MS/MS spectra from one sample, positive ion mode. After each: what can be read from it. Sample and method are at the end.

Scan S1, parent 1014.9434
dominant | 659.7455 [C47H95+]	687.7703 [C49H99+]
major | 715.7944	998.1222
trace | 603.6503	631.7283	743.8663	997.3824
The ion is C65H124NO6+. Estimated probability 0.96. It comes off at 4395 s.

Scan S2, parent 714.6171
dominant | 109.1014 [C8H13+]	123.1162 [C9H15+]	369.3520 [C27H45+]	582.6458	583.6507
major | 95.0856 [C7H11+]	106.9655	111.1182	121.1010 [C9H13+]	205.1963 [C15H25+]	284.6971	466.2146	543.6799	608.6592
minor | 106.9597	209.9363
CE 22:6, C49H76O2, [M+NH4]+; cholesteryl ester by its class-specific fragments. It comes off at 4262 s.

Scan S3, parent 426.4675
dominant | 338.3781 [C23H48N+ (loss of C5H12O)]	356.3888 [C23H50NO+ (loss of C5H10)]	426.4672 [C28H60NO+ (precursor)]
minor | 339.3860	340.3936 [C23H50N+ (loss of C5H10O)]
trace | 324.3625	382.4407 [C26H56N+ (loss of C2H4O)]
The ion is C28H60NO+. Class: Organonitrogen compounds. Estimated probability 0.98. It comes off at 4055 s.

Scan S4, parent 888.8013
dominant | 95.0856 [C7H11+]	109.1012 [C8H13+]	589.5186 [C38H69O4+]
major | 97.1012 [C7H13+]	121.1011 [C9H13+]	123.1168 [C9H15+]	135.1167 [C10H15+]	149.1323 [C11H17+]	265.2524 [C18H33O+]	603.5341 [C39H71O4+]
minor | 93.0699 [C7H9+]	107.0856 [C8H11+]	111.0805 [C7H11O+]	111.1168 [C8H15+]	137.1324 [C10H17+]	151.1481 [C11H19+]	153.1273 [C10H17O+]	163.1480 [C12H19+]	165.1636 [C12H21+]	233.2265 [C17H29+]	247.2416 [C18H31+]	251.2365 [C17H31O+]	339.2894 [C21H39O3+]	575.5024 [C37H67O4+]	591.5341 [C38H71O4+]	601.5178 [C39H69O4+]	615.5349 [C40H71O4+]	617.5482 [C40H73O4+]
triacylglycerol; TG 53:3; C56H102O6; [M+NH4]+. Sum composition; the individual chains are not resolved. It comes off at 4237 s.

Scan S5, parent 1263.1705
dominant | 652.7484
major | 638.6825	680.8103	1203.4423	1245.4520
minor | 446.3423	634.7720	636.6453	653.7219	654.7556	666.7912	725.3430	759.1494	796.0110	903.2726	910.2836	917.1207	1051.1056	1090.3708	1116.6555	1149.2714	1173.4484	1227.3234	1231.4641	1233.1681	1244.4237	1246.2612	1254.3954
Unknown. It comes off at 4316 s.

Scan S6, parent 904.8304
dominant | 603.5343 [C39H71O4+]	605.5487 [C39H73O4+]
major | 95.0855 [C7H11+]	577.5187 [C37H69O4+]	631.5650 [C41H75O4+]
minor | 97.1012 [C7H13+]	109.1012 [C8H13+]	111.1169 [C8H15+]	121.1011 [C9H13+]	123.1168 [C9H15+]	135.1166 [C10H15+]	137.1322 [C10H17+]	149.1325 [C11H17+]	184.0733	247.2418 [C18H31+]	265.2523 [C18H33O+]	267.2681 [C18H35O+]	293.2837 [C20H37O+]	549.4858 [C35H65O4+]	575.5017 [C37H67O4+]	579.5305	604.5358	607.5651 [C39H75O4+]	633.5781 [C41H77O4+]	659.5980 [C43H79O4+]
trace | 151.1480 [C11H19+]	239.2367 [C16H31O+]	341.3047
triacylglycerol; TG 54:2; C57H106O6; [M+NH4]+. It comes off at 4318 s.

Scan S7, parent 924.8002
dominant | 95.0857 [C7H11+]	577.5193 [C37H69O4+]	605.5499 [C39H73O4+]
major | 91.0544 [C7H7+]	97.1013 [C7H13+]	105.0700 [C8H9+]	109.1013 [C8H13+]	117.0700 [C9H9+]	119.0856 [C9H11+]	121.1012 [C9H13+]	123.1169 [C9H15+]	131.0855 [C10H11+]	133.1012 [C10H13+]	135.1168 [C10H15+]	145.1011 [C11H13+]	159.1169 [C12H15+]	201.1637 [C15H21+]	339.2899 [C21H39O3+]	341.3050 [C21H41O3+]	603.5353 [C39H71O4+]	623.5026 [C41H67O4+]	625.5197 [C41H69O4+]	651.5349 [C43H71O4+]
minor | 93.0700 [C7H9+]	107.0856 [C8H11+]	184.0734	265.2528 [C18H33O+]	313.2745 [C19H37O3+]
Lipid: TG 56:6 (C59H102O6, [M+NH4]+). Sum composition; the individual chains are not resolved. It comes off at 4224 s.

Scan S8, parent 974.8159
dominant | 95.0857 [C7H11+]	121.1012 [C9H13+]	627.5350 [C41H71O4+]	651.5349 [C43H71O4+]
major | 91.0544 [C7H7+]	93.0700 [C7H9+]	105.0700 [C8H9+]	107.0857 [C8H11+]	109.1013 [C8H13+]	117.0700 [C9H9+]	119.0857 [C9H11+]	123.1169 [C9H15+]	131.0856 [C10H11+]	133.1013 [C10H13+]	135.1169 [C10H15+]	145.1012 [C11H13+]	147.1170 [C11H15+]	149.1325 [C11H17+]	159.1169 [C12H15+]	161.1325 [C12H17+]	163.1482 [C12H19+]	173.1325 [C13H17+]	184.0734	201.1636 [C15H21+]	625.5195 [C41H69O4+]	675.5342 [C45H71O4+]
minor | 97.1014 [C7H13+]	313.2520 [C22H33O+]
Lipid: TG 60:9 (C63H104O6, [M+NH4]+). Sum composition; the individual chains are not resolved. It comes off at 4185 s.

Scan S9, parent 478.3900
dominant | 460.3802 [C29H50NO3+ (loss of H2O)]	461.3602 [C29H49O4+ (loss of NH3)]
minor | 371.3676 [C27H47+]	387.7833	390.4558	391.3913 [C27H51O+ (loss of C2HNO3)]	393.2412	415.4743	417.4279	418.3698 [C27H48NO2+ (loss of C2H4O2)]	420.2717	429.3841	433.5031	434.3774	442.5052	443.4535	447.3764	462.3022	469.8979
trace | 280.9140	357.1595	404.3443	405.3560	421.4196	422.7743	427.3299	437.1139	444.4283
The ion is C29H52NO4+. Estimated probability 0.95. It comes off at 4919 s.

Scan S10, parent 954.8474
dominant | 95.0857 [C7H11+]	605.5499 [C39H73O4+]	653.5497 [C43H73O4+]	655.5661 [C43H75O4+]
major | 97.1013 [C7H13+]	109.1013 [C8H13+]	121.1012 [C9H13+]	123.1169 [C9H15+]	135.1168 [C10H15+]	265.2525 [C18H33O+]	577.5192 [C37H69O4+]	627.5350 [C41H71O4+]	681.5817 [C45H77O4+]
minor | 91.0543 [C7H7+]	93.0700 [C7H9+]	105.0700 [C8H9+]	107.0856 [C8H11+]	111.1170 [C8H15+]	119.0857 [C9H11+]	131.0856 [C10H11+]	133.1013 [C10H13+]	137.1324 [C10H17+]	145.1011 [C11H13+]	149.1325 [C11H17+]	203.1793 [C15H23+]	315.2684 [C22H35O+]	603.5349 [C39H71O4+]	631.5659 [C41H75O4+]
[M+NH4]+ of TG 58:5, C61H108O6 (rule-based lipid annotation). It comes off at 4278 s.

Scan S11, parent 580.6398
dominant | 580.6394 [C39H82NO+ (precursor)]
major | 300.3262 [C19H42NO+]
minor | 338.3783 [C23H48N+]
trace | 268.3000	282.3157	296.3314 [C20H42N+]	324.3625 [C22H46N+]	328.3576 [C21H46NO+]	352.3940 [C24H50N+]	408.4564	450.5038	492.5503	562.6293 [C39H80N+ (loss of H2O)]
Likely formula C39H81NO ([M+H]+, ion C39H82NO+). Estimated probability 0.72. It comes off at 4376 s.

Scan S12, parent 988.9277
dominant | 633.5815 [C41H77O4+]	715.6591 [C47H87O4+]
major | 689.6443 [C45H85O4+]
minor | 95.0857 [C7H11+]	97.1013 [C7H13+]	109.1013 [C8H13+]	111.1170 [C8H15+]	121.1012 [C9H13+]	123.1169 [C9H15+]	135.1169 [C10H15+]	137.1325 [C10H17+]	149.1327 [C11H17+]	239.2370 [C16H31O+]	265.2527 [C18H33O+]	321.3152 [C22H41O+]	577.5192 [C37H69O4+]	603.5351 [C39H71O4+]	605.5497 [C39H73O4+]	661.6124 [C43H81O4+]	687.6281 [C45H83O4+]
trace | 125.1325	151.1483	293.2842	303.3044 [C22H39+]	349.3470	377.3776	395.3522	743.6909
triacylglycerol; TG 60:2; C63H118O6; [M+NH4]+. It comes off at 4396 s.

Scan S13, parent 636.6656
dominant | 95.0855 [C7H11+]	109.1011 [C8H13+]
major | 97.1012 [C7H13+]	111.1168 [C8H15+]	123.1167 [C9H15+]	618.6484
minor | 96.0889	98.1045	110.1045	124.1202	125.1323 [C9H17+]	137.1320 [C10H17+]	151.1479 [C11H19+]	267.2685 [C18H35O+]	268.2709	268.3000 [C18H38N+]	282.3164 [C19H40N+]	284.2949 [C18H38NO+]	295.2977 [C20H39O+]	296.2982	296.3258	324.3612 [C22H46N+]	352.3923 [C24H50N+]	368.3899 [C24H50NO+]	618.7169
trace | 112.1201	281.2480 [C18H33O2+]	369.3903
The ion is C42H86NO2+. Estimated probability 0.93. It comes off at 3986 s.

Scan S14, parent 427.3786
dominant | 269.2470 [C17H33O2+]	315.2879 [C19H39O3+]
major | 185.1179 [C10H17O3+]	287.2639
minor | 129.0885	203.1361	297.2865	313.3464 [C21H45O+]	343.2759	409.3712	410.3972
trace | 111.0979	270.2477	279.2003	295.3135	316.2102	337.2110	339.3152	367.3214 [C23H43O3+ (loss of C3H8O)]	369.3321	370.4091	391.3911
The ion is C26H51O4+. Class: Fatty Acyls. Estimated probability 0.98. It comes off at 4864 s.
Ranked candidates for C26H50O4 [M+H]+: Dioctyl sebacate, CCCCCCCCOC(=O)CCCCCCCCC(=O)OCCCCCCCC 0.22; bis (2ethylhexyl) sebacate, CCCCC(CC)COC(=O)CCCCCCCCC(=O)OCC(CC)CCCC 0.03; not listed 0.75

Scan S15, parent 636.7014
dominant | 300.3258 [C19H42NO+]	356.3885 [C23H50NO+]	636.7015 [C43H90NO+ (precursor)]
major | 296.3309 [C20H42N+]	352.3934 [C24H50N+]
minor | 282.3154 [C19H40N+]	324.3622 [C22H46N+]	328.3571 [C21H46NO+]	338.3779 [C23H48N+]	618.6907 [C43H88N+ (loss of H2O)]
trace | 310.3463	380.4244
Tentative composition C43H90NO+. Estimated probability 0.66. It comes off at 4232 s.

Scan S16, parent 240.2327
dominant | 181.1946 [C13H25+ (loss of C2H5NO)]
major | 100.1114 [C6H14N+]
minor | 164.2000	182.0615	222.2186	223.2145
trace | 169.1584 [C11H21O+ (loss of C4H9N)]	198.2479
The ion is C15H30NO+. Estimated probability 0.94. It comes off at 5337 s.

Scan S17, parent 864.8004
dominant | 565.5179 [C36H69O4+]	577.5186 [C37H69O4+]	591.5341 [C38H71O4+]
major | 95.0856 [C7H11+]	109.1012 [C8H13+]	563.5030 [C36H67O4+]
minor | 97.1012 [C7H13+]	111.1168 [C8H15+]	121.1012 [C9H13+]	123.1168 [C9H15+]	135.1166 [C10H15+]	137.1322 [C10H17+]	239.2367 [C16H31O+]	265.2524 [C18H33O+]	537.4871 [C34H65O4+]	551.5029 [C35H67O4+]	579.5331 [C37H71O4+]	605.5485 [C39H73O4+]
trace | 125.1323 [C9H17+]	149.1323 [C11H17+]	151.1479 [C11H19+]	165.1635	184.0731	247.2419 [C18H31+]	253.2521 [C17H33O+]	313.2735	593.5486 [C38H73O4+]	619.5673
triacylglycerol; TG 51:1; C54H102O6; [M+NH4]+. It comes off at 4268 s.

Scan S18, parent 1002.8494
dominant | 91.0542 [C7H7+]	95.0856 [C7H11+]	119.0855 [C9H11+]	131.0854 [C10H11+]	133.1012 [C10H13+]	653.5488 [C43H73O4+]	655.5670 [C43H75O4+]
major | 93.0699 [C7H9+]	105.0700 [C8H9+]	107.0856 [C8H11+]	109.1013 [C8H13+]	117.0698 [C9H9+]	121.1013 [C9H13+]	123.1167 [C9H15+]	135.1168 [C10H15+]	145.1011 [C11H13+]	147.1167 [C11H15+]	159.1171 [C12H15+]	161.1322 [C12H17+]	171.1172 [C13H15+]	173.1323 [C13H17+]	185.1325 [C14H17+]	201.1636 [C15H21+]	203.1792 [C15H23+]	701.5494 [C47H73O4+]
minor | 175.1480 [C13H19+]	184.0731 [C9H12O4+•]	341.3062 [C21H41O3+]
The ion is C65H112NO6+. Class: Glycerolipids. Estimated probability 0.99. It comes off at 4243 s.

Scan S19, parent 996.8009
dominant | 91.0542 [C7H7+]	93.0698 [C7H9+]	95.0856 [C7H11+]	119.0855 [C9H11+]	131.0854 [C10H11+]
major | 105.0699 [C8H9+]	107.0855 [C8H11+]	109.1012 [C8H13+]	117.0696 [C9H9+]	121.1010 [C9H13+]	129.0699 [C10H9+]	133.1013 [C10H13+]	135.1166 [C10H15+]	143.0854 [C11H11+]	145.1009 [C11H13+]	159.1166 [C12H15+]	171.1165 [C13H15+]	184.0732
minor | 97.1012 [C7H13+]	123.1169 [C9H15+]	147.1165 [C11H15+]	157.1002 [C12H13+]	161.1326 [C12H17+]	169.1013 [C13H13+]	173.1328 [C13H17+]	185.1321 [C14H17+]	187.1474 [C14H19+]	978.9807
C65H102O6, seen as [M+NH4]+: TG 62:12. Sum composition; the individual chains are not resolved. It comes off at 4149 s.

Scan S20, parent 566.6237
dominant | 328.3575 [C21H46NO+]
major | 356.3888 [C23H50NO+]
minor | 338.3781 [C23H48N+]	412.4513 [C27H58NO+]
trace | 282.3156 [C19H40N+]	310.3470 [C21H44N+]	370.4048	408.4565
The ion is C38H80NO+. Class: Organonitrogen compounds. Estimated probability 0.98. It comes off at 4368 s.
Ranked candidates for C38H79NO [M+H]+: N-ethyl-N-octadecyloctadecan-1-amine oxide, CCCCCCCCCCCCCCCCCC[N+]([O-])(CC)CCCCCCCCCCCCCCCCCC 0.07; N-ethoxy-N-octadecyloctadecan-1-amine, CCCCCCCCCCCCCCCCCCN(CCCCCCCCCCCCCCCCCC)OCC 0.05; not listed 0.88

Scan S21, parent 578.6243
dominant | 578.6193 [C39H80NO+ (precursor)]
minor | 256.2635 [C16H34NO+]	284.2950 [C18H38NO+]	312.3264 [C20H42NO+]	340.3577 [C22H46NO+]
trace | 95.0857 [C7H11+]	97.1014 [C7H13+]	109.1013 [C8H13+]	111.1170 [C8H15+]	123.1169 [C9H15+]	137.1325 [C10H17+]	151.1482 [C11H19+]	200.2010 [C12H26NO+]	270.2789 [C17H36NO+]	272.2950 [C17H38NO+]	300.3262 [C19H42NO+]	326.3418 [C21H44NO+]	327.3464	328.3576 [C21H46NO+]	356.3895 [C23H50NO+]	561.6003 [C39H77O+ (loss of NH3)]
Likely formula C39H79NO ([M+H]+, ion C39H80NO+). Estimated probability 0.91. It comes off at 4036 s.
Ranked candidates for C39H79NO [M+H]+: nonatriacontanamide, CCCCCCCCCCCCCCCCCCCCCCCCCCCCCCCCCCCCCCC(N)=O 0.09; N-octadecylhenicosanamide, CCCCCCCCCCCCCCCCCCCCC(=O)NCCCCCCCCCCCCCCCCCC 0.06; CCCCCCCCCCCCCCCCCCCCCC(=O)NCCCCCCCCCCCCCCCCC (in silico) 0.04; CCCCCCCCCCCCCCCCCCCNC(=O)CCCCCCCCCCCCCCCCCCC (in silico) 0.04; not listed 0.77

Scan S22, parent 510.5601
dominant | 300.3258 [C19H42NO+]
major | 310.3465 [C21H44N+]
minor | 248.1643	272.2946 [C17H38NO+]	282.3153 [C19H40N+]	338.3777 [C23H48N+]	340.3933 [C23H50N+]	352.3932 [C24H50N+]	356.3883 [C23H50NO+]	380.4243 [C26H54N+]	422.4714 [C29H60N+ (loss of C5H12O)]	510.5548 [C34H72NO+ (precursor)]
trace | 132.0808	188.2008
The ion is C34H72NO+. Estimated probability 0.97. It comes off at 4271 s.

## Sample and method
Source: Homo sapiens
Acquired on: LTQ Orbitrap Velos
Preparation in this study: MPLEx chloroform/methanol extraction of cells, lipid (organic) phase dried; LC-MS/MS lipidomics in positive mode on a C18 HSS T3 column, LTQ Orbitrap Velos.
Time: 12 h
Treatment: mock infection (control)
Material: primary lung fibroblasts
Method: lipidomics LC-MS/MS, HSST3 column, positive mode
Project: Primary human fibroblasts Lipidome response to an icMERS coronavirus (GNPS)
